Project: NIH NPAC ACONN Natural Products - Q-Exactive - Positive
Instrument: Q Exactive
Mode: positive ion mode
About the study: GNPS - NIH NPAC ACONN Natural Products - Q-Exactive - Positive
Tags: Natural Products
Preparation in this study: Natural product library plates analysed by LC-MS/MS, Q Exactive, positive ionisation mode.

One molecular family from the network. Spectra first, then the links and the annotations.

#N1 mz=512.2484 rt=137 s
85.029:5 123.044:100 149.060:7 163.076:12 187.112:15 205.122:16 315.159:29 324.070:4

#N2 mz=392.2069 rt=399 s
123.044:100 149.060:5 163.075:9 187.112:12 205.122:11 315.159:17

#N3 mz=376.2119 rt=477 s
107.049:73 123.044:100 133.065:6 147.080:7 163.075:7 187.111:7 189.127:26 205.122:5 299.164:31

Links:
N2 to N1: +120.042, +C4H8O4
N3 to N2: +15.995, +O

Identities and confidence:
N2: 1,7-bis(3,4-dihydroxyphenyl)heptan-3-yl acetate, C21H26O6, [M+NH4]+, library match (level 2). SMILES CC(=O)OC(CCCCc1ccc(O)c(O)c1)CCc1ccc(O)c(O)c1. (Phenylpropanoids and polyketides > Diarylheptanoids)
N1: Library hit: 2-[(3R)-1,7-bis(3,4-dihydroxyphenyl)heptan-3-yl]oxy-6-(hydroxymethyl)oxane-3,4,5-triol; C25H34O10; [M+NH4]+; C1(O)C(O)C(CO)OC(OC(CCCCc2ccc(O)c(O)c2)CCc2ccc(O)c(O)c2)C1O. Regioisomers cannot be ruled out by MS2. Belongs to Phenylpropanoids and polyketides / Diarylheptanoids.
N3: C21H30NO5+; most likely C21H26O5 as [M+NH4]+. No structure assigned.
